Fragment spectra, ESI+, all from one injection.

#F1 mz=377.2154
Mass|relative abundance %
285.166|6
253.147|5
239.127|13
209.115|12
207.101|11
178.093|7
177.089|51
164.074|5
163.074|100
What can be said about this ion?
[M+H]+ of C14H28N6O6; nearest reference n1c(N(CO)COC)nc(N(COC)COC)nc1N(COC)COC, or a close isomer. It comes off at 2.8 min.

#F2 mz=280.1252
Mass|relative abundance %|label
264.128|11|
262.113|8|C12H16N5S+ (loss of H2O)
245.086|5|C12H13N4S+ (loss of H2O + NH3)
208.066|37|C8H10N5S+ (loss of C4H8O)
197.070|4|
196.066|100|C7H10N5S+ (loss of C5H8O)
181.040|8|
179.039|7|C7H7N4S+
166.071|4|C6H8N5O+
148.063|22|C6H6N5+
What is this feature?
Ion C12H18N5OS+, likely [M+H]+ of C12H17N5OS; structure open. Confidence 0.94. It comes off at 2.9 min.

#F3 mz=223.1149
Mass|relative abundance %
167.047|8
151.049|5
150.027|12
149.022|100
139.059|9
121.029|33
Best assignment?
Not annotated. It comes off at 4.1 min.

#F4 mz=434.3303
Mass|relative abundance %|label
210.113|17|C11H16NO3+
193.088|44|
165.109|13|
164.108|89|C10H14NO+
149.096|6|C10H13O+
147.079|9|C10H11O+
138.063|9|
137.060|100|C8H9O2+
121.065|9|C8H9O+
109.062|4|
Which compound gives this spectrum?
Ion C26H44NO4+, likely [M+H]+ of C26H43NO4; structure open. Confidence 0.93. It comes off at 7.0 min.
Candidates for C26H43NO4 [M+H]+, with the chance of each: CCCCCCCCCCCCCCC(=O)NC(C)(Cc1ccc(OC)cc1)C(=O)O (in silico) (13%) | other (87%)

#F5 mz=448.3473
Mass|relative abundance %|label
210.114|14|C11H16NO3+
194.090|4|
193.088|33|
165.109|8|
164.109|100|C10H14NO+
149.095|5|C10H13O+
147.080|7|C10H11O+
138.064|5|
137.061|98|C8H9O2+
121.065|5|C8H9O+
Identity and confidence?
The ion is C27H46NO4+. Confidence 0.95. It comes off at 7.3 min.

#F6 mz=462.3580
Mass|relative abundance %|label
210.113|22|C11H16NO3+
194.092|6|
193.088|44|C11H13O3+
165.110|13|
164.108|100|C10H14NO+
149.095|8|C10H13O+
147.079|8|C10H11O+
138.065|9|
137.060|91|C8H9O2+
121.064|8|C8H9O+
What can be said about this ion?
The ion is C28H48NO4+. Likely class: Carboxylic acids and derivatives. Confidence 0.95. It comes off at 7.5 min.

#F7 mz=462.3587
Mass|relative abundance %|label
210.113|19|C11H16NO3+
194.093|5|
193.088|41|C11H13O3+
165.111|15|
164.107|96|C10H14NO+
149.095|6|C10H13O+
147.079|9|C10H11O+
138.062|9|
137.060|100|C8H9O2+
121.064|6|C8H9O+
Identity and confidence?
The ion is C28H48NO4+. Likely class: Carboxylic acids and derivatives. Confidence 0.95. It comes off at 7.5 min.

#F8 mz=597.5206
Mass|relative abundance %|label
597.517|15|C35H69N2O5+ (precursor)
371.330|21|C21H43N2O3+
359.290|22|C19H39N2O4+
342.279|16|
341.282|58|C19H37N2O3+
324.259|60|
323.271|59|
305.262|27|C19H33N2O+
116.072|34|C5H10NO2+
115.086|100|C5H11N2O+
Best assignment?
Ion C35H69N2O5+, likely [M+H]+ of C35H68N2O5; structure open. Confidence 0.98. It comes off at 7.9 min.
Candidates for C35H68N2O5 [M+H]+, with the chance of each: CCCCCCCCCCCCCCCC(=O)OC(CCCCCCCCCCC)CC(=O)NC(CCCN)C(=O)O (in silico) (19%) | CCCCCCCCCCCCCCCC(=O)OC(CCCCCC)CCCCCCC(=O)NC(CCCN)C(=O)O (4%) | CCCCCCCCCCCCCCCC(=O)NCCCC(NC(=O)CC(O)CCCCCCCCCCC)C(=O)O (in silico) (3%) | other (74%)

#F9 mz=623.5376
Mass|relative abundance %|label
623.536|16|C37H71N2O5+ (precursor)
622.030|42|
359.291|17|C19H39N2O4+
342.280|19|C23H36NO+
341.281|51|
324.259|56|
323.271|62|
305.261|25|C19H33N2O+
116.072|36|C5H10NO2+
115.087|100|C5H11N2O+
Best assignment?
Ion C37H71N2O5+, likely [M+H]+ of C37H70N2O5; structure open. Confidence 0.98. It comes off at 8.0 min.
Candidates for C37H70N2O5 [M+H]+, with the chance of each: CCCCCCCCC=CCCCCCCCC(=O)OC(CCCCCC)CCCCCCC(=O)NC(CCCN)C(=O)O (16%) | CCCCCCCCC=CCCCCCCCC(=O)OC(CCCCCCC)CCCCCC(=O)NC(CCCN)C(=O)O (in silico) (3%) | other (81%)

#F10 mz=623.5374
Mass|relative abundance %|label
622.028|56|
369.311|25|C21H41N2O3+
352.289|19|C21H38NO3+
351.303|21|C21H39N2O2+
341.282|40|
324.258|36|
323.270|47|
305.264|19|
116.071|32|C5H10NO2+
115.086|100|C5H11N2O+
What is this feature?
Ion C37H71N2O5+, likely [M+H]+ of C37H70N2O5; structure open. Likely class: Carboxylic acids and derivatives. Confidence 0.98. It comes off at 8.0 min.
Candidates for C37H70N2O5 [M+H]+, with the chance of each: CCCCCCCCC=CCCCCCCCC(=O)OC(CCCCCC)CCCCCCC(=O)NC(CCCN)C(=O)O (16%) | CCCCCCCCC=CCCCCCCCC(=O)OC(CCCCCCC)CCCCCC(=O)NC(CCCN)C(=O)O (in silico) (3%) | other (81%)

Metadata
Species named by the depositors: Actinomyces
Acquired on: micrOTOF-Q II
Study design: Marine actinomycete strains were grown alone and in co-culture, with lomovitacin-C and lymphostin standards and media controls, to study antibiotic production by microbial interactions. Runs were acquired on a micrOTOF-Q II.
Title: Marine Actinos including LomC and Lym standards
Repository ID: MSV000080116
